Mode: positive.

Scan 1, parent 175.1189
m/z 70.065 -> I=100 = C4H8N+ (C2H7N3O2 lost), 175.119 -> I=93 = precursor, 60.056 -> I=81, 116.071 -> I=76 = C5H10NO2+ (CH5N3 lost), 130.097 -> I=29 = C5H12N3O+ (CH3NO lost), 158.092 -> I=25 = C6H12N3O2+ (NH3 lost), 84.960 -> I=18, 56.965 -> I=18, 150.991 -> I=13, 98.975 -> I=13, 132.903 -> I=11, 116.986 -> I=10, 112.087 -> I=9 = C5H10N3+ (CH5NO2 lost), 132.021 -> I=8, 134.996 -> I=7, 72.081 -> I=6 = C4H10N+ (C2H5N3O2 lost), 74.976 -> I=6, 157.108 -> I=6 = C6H13N4O+ (H2O lost), 165.007 -> I=5, 133.989 -> I=5, 146.996 -> I=5, 119.019 -> I=5, 132.981 -> I=4, 157.010 -> I=4, 118.086 -> I=4, 102.970 -> I=4, 71.069 -> I=4, 164.033 -> I=4, 117.074 -> I=3, 92.950 -> I=3, 149.011 -> I=3, 114.055 -> I=3
What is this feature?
Level 3: C6H14N4O2 | [M+H]+ | Arginine or isomer | N=C(N)NCCCC(N)C(=O)O. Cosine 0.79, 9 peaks. RT 0.3 min.

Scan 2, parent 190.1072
m/z 190.107 -> I=100 = precursor, 95.049 -> I=78 = C6H7O+ (C2H9NO3 lost), 158.081 -> I=66 = C7H12NO3+ (CH4O lost), 172.097 -> I=51 = C8H14NO3+ (H2O lost), 128.951 -> I=41, 146.961 -> I=28, 140.071 -> I=23 = C7H10NO2+ (CH6O2 lost), 127.075 -> I=23 = C7H11O2+ (CH5NO2 lost), 97.065 -> I=22 = C6H9O+ (C2H7NO3 lost), 130.050 -> I=17 = C5H8NO3+ (C3H8O lost), 67.055 -> I=13 = C5H7+ (C3H9NO4 lost), 110.060 -> I=12 = C6H8NO+ (C2H8O3 lost), 56.965 -> I=10, 123.946 -> I=10, 149.961 -> I=9, 105.935 -> I=9, 83.049 -> I=7 = C5H7O+ (C3H9NO3 lost), 85.028 -> I=7 = C4H5O2+ (C4H11NO2 lost), 70.065 -> I=6 = C4H8N+ (C4H8O4 lost), 71.049 -> I=6 = C4H7O+ (C4H9NO3 lost), 90.948 -> I=6, 112.076 -> I=6 = C6H10NO+ (C2H6O3 lost), 115.039 -> I=6 = C5H7O3+ (C3H9NO lost), 172.977 -> I=6, 69.034 -> I=6 = C4H5O+ (C4H11NO3 lost), 157.047 -> I=6, 125.023 -> I=6, 88.969 -> I=5, 99.044 -> I=5 = C5H7O2+ (C3H9NO2 lost), 96.052 -> I=5, 173.100 -> I=5, 84.044 -> I=5 = C4H6NO+ (C4H10O3 lost), 154.086 -> I=5 = C8H12NO2+ (2 H2O lost), 142.086 -> I=5 = C7H12NO2+ (CH4O2 lost), 159.085 -> I=5, 113.964 -> I=5
What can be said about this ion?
Ion formula C8H16NO4+; adduct and structure open. Estimated probability 0.99. RT 0.4 min.

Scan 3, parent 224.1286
m/z 224.128 -> I=100 = precursor, 165.055 -> I=42 = C9H9O3+ (C3H9N lost), 93.070 -> I=30 = C7H9+ (C5H9NO3 lost), 121.065 -> I=22 = C8H9O+ (C4H9NO2 lost), 58.066 -> I=12 = C3H8N+ (C9H10O3 lost), 155.975 -> I=12, 200.972 -> I=9, 79.054 -> I=9 = C6H7+ (C6H11NO3 lost), 177.956 -> I=8, 60.081 -> I=6 = C3H10N+ (C9H8O3 lost), 144.997 -> I=6, 171.029 -> I=6, 207.149 -> I=5, 119.049 -> I=5 = C8H7O+ (C4H11NO2 lost), 115.039 -> I=5 = C5H7O3+ (C7H11N lost), 196.035 -> I=5, 143.034 -> I=4, 189.039 -> I=4, 166.058 -> I=4, 91.054 -> I=4 = C7H7+ (C5H11NO3 lost), 120.052 -> I=4, 85.028 -> I=3 = C4H5O2+ (C8H13NO lost), 137.964 -> I=3, 156.983 -> I=2, 94.073 -> I=2, 201.973 -> I=2, 122.068 -> I=2, 113.964 -> I=1, 192.066 -> I=1, 189.138 -> I=1, 206.081 -> I=1, 174.993 -> I=1, 123.044 -> I=1, 159.969 -> I=1
What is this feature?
Ion formula C12H18NO3+; adduct and structure open. Estimated probability 1.00. RT 0.4 min.

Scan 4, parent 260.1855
m/z 260.185 -> I=100 = precursor, 242.175 -> I=42 = C13H24NO3+ (H2O lost), 57.070 -> I=15 = C4H9+, 224.164 -> I=14 = C13H22NO2+ (2 H2O lost), 130.086 -> I=12 = C6H12NO2+ (C7H14O2 lost), 86.096 -> I=9 = C5H12N+ (C8H14O4 lost), 58.066 -> I=8 = C3H8N+, 243.178 -> I=8, 227.053 -> I=6, 237.909 -> I=3, 205.122 -> I=3, 164.143 -> I=3 = C11H18N+ (C2H8O4 lost), 182.118 -> I=3 = C10H16NO2+ (C3H10O2 lost), 193.002 -> I=2, 229.068 -> I=2, 113.060 -> I=2 = C6H9O2+ (C7H17NO2 lost), 217.081 -> I=2, 100.076 -> I=2 = C5H10NO+ (C8H16O3 lost), 174.991 -> I=2, 70.065 -> I=2 = C4H8N+ (C9H18O4 lost), 206.154 -> I=2 = C13H20NO+ (3 H2O lost), 163.112 -> I=2 = C11H15O+ (C2H11NO3 lost), 128.070 -> I=2 = C6H10NO2+ (C7H16O2 lost), 243.048 -> I=2, 81.070 -> I=2 = C6H9+ (C7H17NO4 lost), 219.175 -> I=2, 195.077 -> I=2, 160.801 -> I=2, 182.153 -> I=2, 84.960 -> I=2, 56.965 -> I=2, 152.071 -> I=1, 71.049 -> I=1, 56.050 -> I=1
Annotation?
Best ion formula, uncertain: C13H26NO4+. Estimated probability 0.86. RT 0.4 min.

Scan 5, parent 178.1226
m/z 178.123 -> I=100 = precursor, 119.049 -> I=45 = C8H7O+ (C3H9N lost), 58.066 -> I=19 = C3H8N+ (C8H8O lost), 91.054 -> I=10 = C7H7+ (C4H9NO lost), 128.951 -> I=5, 120.052 -> I=4, 146.961 -> I=4, 135.945 -> I=2, 59.073 -> I=2, 153.956 -> I=2, 55.935 -> I=1
What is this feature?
Ion formula C11H16NO+; adduct and structure open. Estimated probability 1.00. RT 0.8 min.
Structure candidates for C11H16NO [M]+, most likely first: 34% (3-formylphenyl)methyl-trimethylazanium, C[N+](C)(C)Cc1cccc(C=O)c1 | 27% (2-formylphenyl)methyl-trimethylazanium, C[N+](C)(C)Cc1ccccc1C=O | 16% trimethyl(phenacyl)azanium, C[N+](C)(C)CC(=O)c1ccccc1 | 4% (4-formylphenyl)methyl-trimethylazanium, C[N+](C)(C)Cc1ccc(C=O)cc1 | 19% other

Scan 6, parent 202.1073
m/z 139.075 -> I=100 = C8H11O2+ (CH5NO2 lost), 167.070 -> I=52 = C9H11O3+ (H2O + NH3 lost), 185.081 -> I=31 = C9H13O4+ (NH3 lost), 84.960 -> I=19, 155.975 -> I=19, 111.080 -> I=17 = C7H11O+ (C2H5NO3 lost), 93.070 -> I=15 = C7H9+ (C2H7NO4 lost), 56.965 -> I=9, 131.974 -> I=9, 125.060 -> I=9 = C7H9O2+ (C2H7NO2 lost), 109.065 -> I=8 = C7H9O+ (C2H7NO3 lost), 69.070 -> I=7 = C5H9+ (C4H7NO4 lost), 97.065 -> I=7 = C6H9O+ (C3H7NO3 lost), 128.951 -> I=6, 121.065 -> I=5 = C8H9O+ (CH7NO3 lost), 177.956 -> I=5, 95.049 -> I=5 = C6H7O+ (C3H9NO3 lost), 155.071 -> I=5 = C8H11O3+ (CH5NO lost), 81.070 -> I=4 = C6H9+ (C3H7NO4 lost), 146.962 -> I=4, 162.165 -> I=4, 128.108 -> I=4, 115.980 -> I=4, 95.959 -> I=4, 74.039 -> I=3
Annotation?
C9H16NO4+; most likely C9H12O4 as [M+NH4]+. No structure assigned. Estimated probability 0.95. RT 0.8 min.
Structure candidates for C9H12O4 [M+NH4]+, most likely first: 7% 6-(5-oxooxolan-2-yl)oxan-2-one, O=C1CCCC(C2CCC(=O)O2)O1 | 3% CC1(C2CCC(=O)O2)CCC(=O)O1 (in silico) | 90% other

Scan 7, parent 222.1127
m/z 222.113 -> I=100 = precursor, 119.049 -> I=54 = C8H7O+ (C4H9NO2 lost), 178.123 -> I=47 = C11H16NO+ (CO2 lost), 90.977 -> I=41, 58.066 -> I=41 = C3H8N+ (C9H8O3 lost), 163.039 -> I=17 = C9H7O3+ (C3H9N lost), 135.044 -> I=15 = C8H7O2+ (C4H9NO lost), 91.054 -> I=11 = C7H7+ (C5H9NO3 lost), 176.981 -> I=7, 199.997 -> I=6, 179.125 -> I=5, 120.052 -> I=5, 59.073 -> I=5
What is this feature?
Ion formula C12H16NO3+; adduct and structure open. Estimated probability 1.00. RT 0.9 min.
Structure candidates for C12H16NO3 [M]+, most likely first: 9% C[N+](C)(C)CC(=O)c1ccc(C(=O)O)cc1 (in silico) | 7% C[N+](C)(C)C(C(=O)O)C(=O)c1ccccc1 (in silico) | 84% other

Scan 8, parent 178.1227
m/z 178.123 -> I=100 = precursor, 119.049 -> I=46 = C8H7O+ (C3H9N lost), 58.066 -> I=18 = C3H8N+ (C8H8O lost), 91.054 -> I=11 = C7H7+ (C4H9NO lost), 120.053 -> I=5, 128.951 -> I=3, 146.961 -> I=3, 135.946 -> I=2, 59.073 -> I=1
What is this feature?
Ion formula C11H16NO+; adduct and structure open. Estimated probability 1.00. RT 1.1 min.
Structure candidates for C11H16NO [M]+, most likely first: 18% (3-formylphenyl)methyl-trimethylazanium, C[N+](C)(C)Cc1cccc(C=O)c1 | 18% (2-formylphenyl)methyl-trimethylazanium, C[N+](C)(C)Cc1ccccc1C=O | 16% trimethyl(phenacyl)azanium, C[N+](C)(C)CC(=O)c1ccccc1 | 4% (4-formylphenyl)methyl-trimethylazanium, C[N+](C)(C)Cc1ccc(C=O)cc1 | 44% other

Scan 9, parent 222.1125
m/z 222.113 -> I=100 = precursor, 178.123 -> I=50 = C11H16NO+ (CO2 lost), 90.977 -> I=49, 119.049 -> I=48 = C8H7O+ (C4H9NO2 lost), 58.066 -> I=44 = C3H8N+ (C9H8O3 lost), 163.039 -> I=19 = C9H7O3+ (C3H9N lost), 91.054 -> I=13 = C7H7+ (C5H9NO3 lost), 135.044 -> I=13 = C8H7O2+ (C4H9NO lost), 199.996 -> I=10, 176.981 -> I=7, 133.065 -> I=5 = C9H9O+ (C3H7NO2 lost), 120.053 -> I=5, 179.126 -> I=5, 163.075 -> I=3 = C10H11O2+ (C2H5NO lost), 59.073 -> I=3, 174.985 -> I=3, 123.117 -> I=2 = C9H15+ (C3HNO3 lost), 119.086 -> I=2, 91.980 -> I=2, 102.091 -> I=2
Identity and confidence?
Ion formula C12H16NO3+; adduct and structure open. Estimated probability 1.00. RT 1.6 min.
Structure candidates for C12H16NO3 [M]+, most likely first: 9% C[N+](C)(C)CC(=O)c1ccc(C(=O)O)cc1 (in silico) | 7% C[N+](C)(C)C(C(=O)O)C(=O)c1ccccc1 (in silico) | 84% other

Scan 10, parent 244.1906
m/z 244.191 -> I=100 = precursor, 226.180 -> I=48 = C13H24NO2+ (H2O lost), 166.159 -> I=11 = C11H20N+ (C2H6O3 lost), 130.086 -> I=10 = C6H12NO2+ (C7H14O lost), 227.183 -> I=9, 208.170 -> I=7 = C13H22NO+ (2 H2O lost), 58.066 -> I=6 = C3H8N+ (C10H18O3 lost), 81.070 -> I=3 = C6H9+ (C7H17NO3 lost), 220.907 -> I=2
Identity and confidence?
C13H26NO3+; most likely C13H25NO3 as [M+H]+. No structure assigned. Estimated probability 0.95. RT 1.6 min.

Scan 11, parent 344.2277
m/z 89.060 -> I=100 = C4H9O2+, 133.086 -> I=64 = C6H13O3+, 327.201 -> I=32 = C14H31O8+ (NH3 lost), 177.111 -> I=12 = C8H17O4+ (C6H17NO4 lost), 87.044 -> I=4, 232.929 -> I=3, 134.090 -> I=3
What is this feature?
C14H30O8, seen as [M+NH4]+; assigned to heptaethylene glycol, OCCOCCOCCOCCOCCOCCOCCO. Estimated probability 0.96. RT 1.9 min.
Structure candidates for C14H30O8 [M+NH4]+, most likely first: 96% heptaethylene glycol, OCCOCCOCCOCCOCCOCCOCCO | 4% other

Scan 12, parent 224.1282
m/z 224.128 -> I=100 = precursor, 165.055 -> I=52 = C9H9O3+ (C3H9N lost), 93.070 -> I=28 = C7H9+ (C5H9NO3 lost), 121.065 -> I=20 = C8H9O+ (C4H9NO2 lost), 58.066 -> I=16 = C3H8N+ (C9H10O3 lost), 155.975 -> I=12, 99.044 -> I=12 = C5H7O2+ (C7H11NO lost), 79.054 -> I=10 = C6H7+ (C6H11NO3 lost), 200.972 -> I=9, 141.958 -> I=9, 159.969 -> I=9, 113.963 -> I=8, 177.956 -> I=8, 107.085 -> I=7 = C8H11+ (C4H7NO3 lost), 123.080 -> I=7 = C8H11O+ (C4H7NO2 lost), 167.106 -> I=6 = C10H15O2+ (C2H3NO lost), 137.059 -> I=6 = C8H9O2+ (C4H9NO lost), 166.058 -> I=6, 199.996 -> I=6, 119.049 -> I=6 = C8H7O+ (C4H11NO2 lost), 183.138 -> I=6, 60.081 -> I=5 = C3H10N+ (C9H8O3 lost), 109.065 -> I=5 = C7H9O+ (C5H9NO2 lost), 119.085 -> I=5 = C9H11+ (C3H7NO3 lost), 121.101 -> I=5 = C9H13+ (C3H5NO3 lost), 149.096 -> I=3 = C10H13O+ (C2H5NO2 lost), 179.126 -> I=3, 176.980 -> I=2, 165.128 -> I=2 = C11H17O+ (CHNO2 lost), 207.099 -> I=2, 177.055 -> I=2, 109.101 -> I=2, 163.038 -> I=2, 111.080 -> I=2, 91.054 -> I=2, 147.116 -> I=2
What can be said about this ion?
Ion formula C12H18NO3+; adduct and structure open. Estimated probability 1.00. RT 1.9 min.

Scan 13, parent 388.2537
m/z 89.060 -> I=100 = C4H9O2+, 133.086 -> I=64 = C6H13O3+, 371.227 -> I=18 = C16H35O9+ (NH3 lost), 177.112 -> I=14 = C8H17O4+
Annotation?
C16H34O9, seen as [M+NH4]+; assigned to Octaethylene glycol, OCCOCCOCCOCCOCCOCCOCCOCCO. Likely class: Organooxygen compounds. Estimated probability 0.90. RT 1.9 min.
Structure candidates for C16H34O9 [M+NH4]+, most likely first: 90% Octaethylene glycol, OCCOCCOCCOCCOCCOCCOCCOCCO | 10% other

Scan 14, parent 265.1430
m/z 265.142 -> I=100 = precursor, 175.076 -> I=99 = C11H11O2+ (C4H10O2 lost), 135.080 -> I=96 = C9H11O+ (C6H10O3 lost), 247.133 -> I=76 = C15H19O3+ (H2O lost), 187.112 -> I=62 = C13H15O+ (C2H6O3 lost), 203.107 -> I=60 = C13H15O2+ (C2H6O2 lost), 119.086 -> I=59 = C9H11+ (C6H10O4 lost), 201.128 -> I=58 = C14H17O+ (CH2O2 + H2O lost), 175.112 -> I=57 = C12H15O+ (C3H6O3 lost), 161.096 -> I=56 = C11H13O+ (C4H8O3 lost), 159.117 -> I=52 = C12H15+ (C3H6O4 lost), 165.091 -> I=49 = C10H13O2+ (C5H8O2 lost), 229.122 -> I=42 = C15H17O2+ (2 H2O lost), 95.049 -> I=40 = C6H7O+ (C9H14O3 lost), 121.065 -> I=40 = C8H9O+ (C7H12O3 lost), 159.081 -> I=39 = C11H11O+ (C4H10O3 lost), 105.070 -> I=38 = C8H9+ (C7H12O4 lost), 147.081 -> I=37 = C10H11O+ (C5H10O3 lost), 145.101 -> I=37 = C11H13+ (C4H8O4 lost), 111.044 -> I=33 = C6H7O2+ (C9H14O2 lost), 193.086 -> I=31 = C11H13O3+ (C4H8O lost), 93.070 -> I=30 = C7H9+ (C8H12O4 lost), 157.101 -> I=29 = C12H13+ (C3H8O4 lost), 173.133 -> I=29 = C13H17+ (C2H4O4 lost), 131.086 -> I=29 = C10H11+ (C5H10O4 lost), 217.123 -> I=27 = C14H17O2+ (CH4O2 lost), 109.065 -> I=27 = C7H9O+ (C8H12O3 lost), 211.111 -> I=26 = C15H15O+ (3 H2O lost), 113.060 -> I=26 = C6H9O2+ (C9H12O2 lost), 173.096 -> I=26 = C12H13O+ (C3H8O3 lost), 189.127 -> I=26 = C13H17O+ (C2H4O3 lost), 69.034 -> I=25 = C4H5O+ (C11H16O3 lost), 137.096 -> I=23 = C9H13O+ (C6H8O3 lost), 199.111 -> I=21 = C14H15O+ (CH6O3 lost), 123.080 -> I=20 = C8H11O+ (C7H10O3 lost), 147.117 -> I=19 = C11H15+ (C4H6O4 lost)
Annotation?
Ion formula C15H21O4+; adduct and structure open. Estimated probability 1.00. RT 2.0 min.

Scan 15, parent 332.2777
m/z 332.279 -> I=100 = precursor, 314.268 -> I=28 = C18H36NO3+ (H2O lost), 278.246 -> I=11 = C18H32NO+ (3 H2O lost), 296.257 -> I=11 = C18H34NO2+ (2 H2O lost), 315.272 -> I=6, 297.261 -> I=2, 74.060 -> I=2 = C3H8NO+, 81.070 -> I=2 = C6H9+, 135.002 -> I=2, 124.086 -> I=1, 250.747 -> I=1, 277.908 -> I=1, 92.981 -> I=1, 124.152 -> I=1, 74.885 -> I=1
Best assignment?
C18H38NO4+; most likely C18H37NO4 as [M+H]+. No structure assigned. Estimated probability 0.94. RT 2.0 min.

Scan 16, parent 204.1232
m/z 123.080 -> I=100 = C8H11O+ (CH7NO3 lost), 187.097 -> I=84 = C9H15O4+ (NH3 lost), 141.091 -> I=41 = C8H13O2+ (CH5NO2 lost), 169.086 -> I=37 = C9H13O3+ (H2O + NH3 lost), 93.070 -> I=31 = C7H9+ (C2H9NO4 lost), 151.075 -> I=31 = C9H11O2+ (2 H2O + NH3 lost), 95.085 -> I=28 = C7H11+ (C2H7NO4 lost), 139.982 -> I=24, 81.070 -> I=20 = C6H9+ (C3H9NO4 lost), 126.055 -> I=13, 105.070 -> I=13 = C8H9+ (CH9NO4 lost), 60.045 -> I=12, 111.080 -> I=9 = C7H11O+ (C2H7NO3 lost), 84.960 -> I=9, 123.117 -> I=9, 79.054 -> I=6 = C6H7+ (C3H11NO4 lost), 128.951 -> I=5, 188.100 -> I=5, 84.044 -> I=4, 124.084 -> I=4, 107.086 -> I=4 = C8H11+ (CH7NO4 lost), 163.940 -> I=4, 109.064 -> I=4, 159.101 -> I=4, 127.075 -> I=4, 146.961 -> I=4, 152.079 -> I=4, 109.028 -> I=3, 176.972 -> I=3
What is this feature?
C9H18NO4+; most likely C9H14O4 as [M+NH4]+. No structure assigned. Estimated probability 0.94. RT 2.0 min.

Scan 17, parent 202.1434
m/z 167.107 -> I=100 = C10H15O2+ (H2O + NH3 lost), 121.101 -> I=27 = C9H13+ (CH7NO3 lost), 123.080 -> I=23 = C8H11O+ (C2H9NO2 lost), 185.117 -> I=20 = C10H17O3+ (NH3 lost), 131.974 -> I=18, 107.085 -> I=17 = C8H11+ (C2H9NO3 lost), 71.050 -> I=17 = C4H7O+ (C6H13NO2 lost), 84.960 -> I=17, 95.086 -> I=10 = C7H11+ (C3H9NO3 lost), 162.007 -> I=9, 125.096 -> I=9 = C8H13O+ (C2H7NO2 lost), 128.951 -> I=7, 149.096 -> I=7 = C10H13O+ (2 H2O + NH3 lost), 81.070 -> I=7 = C6H9+ (C4H11NO3 lost), 168.109 -> I=6, 177.957 -> I=6, 139.112 -> I=6 = C9H15O+ (CH5NO2 lost), 177.980 -> I=6, 97.065 -> I=6 = C6H9O+ (C4H11NO2 lost), 119.085 -> I=6 = C9H11+ (CH9NO3 lost), 138.985 -> I=5, 76.018 -> I=5, 146.962 -> I=5, 85.065 -> I=5 = C5H9O+ (C5H11NO2 lost), 119.998 -> I=5, 129.952 -> I=4
Identity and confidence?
C10H20NO3+; most likely C10H16O3 as [M+NH4]+. No structure assigned. Estimated probability 0.98. RT 2.0 min.

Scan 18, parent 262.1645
m/z 209.117 -> I=100 = C12H17O3+ (2 H2O + NH3 lost), 113.023 -> I=39 = C5H5O3+ (C7H19NO2 lost), 95.085 -> I=32 = C7H11+ (C5H13NO5 lost), 210.121 -> I=18, 121.101 -> I=16 = C9H13+ (C3H11NO5 lost), 227.128 -> I=13 = C12H19O4+ (H2O + NH3 lost), 123.081 -> I=12 = C8H11O+ (C4H13NO4 lost), 85.028 -> I=9 = C4H5O2+ (C8H19NO3 lost), 191.106 -> I=9 = C12H15O2+ (H9NO3 lost), 149.096 -> I=7 = C10H13O+ (C2H11NO4 lost), 131.085 -> I=7 = C10H11+ (C2H13NO5 lost), 57.070 -> I=6 = C4H9+, 99.081 -> I=6 = C6H11O+ (C6H13NO4 lost), 123.044 -> I=4, 93.070 -> I=4, 163.111 -> I=4, 97.101 -> I=3, 90.977 -> I=3, 149.059 -> I=3
Best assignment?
C12H24NO5+; most likely C12H20O5 as [M+NH4]+. No structure assigned. Estimated probability 0.98. RT 2.2 min.

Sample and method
Organism or sample type: Mus musculus
Instrument: Q Exactive
Study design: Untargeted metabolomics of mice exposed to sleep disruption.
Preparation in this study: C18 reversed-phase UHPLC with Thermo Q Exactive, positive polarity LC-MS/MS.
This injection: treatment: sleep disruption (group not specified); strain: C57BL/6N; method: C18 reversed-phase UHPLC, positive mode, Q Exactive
Data set: ONR MouseStudy
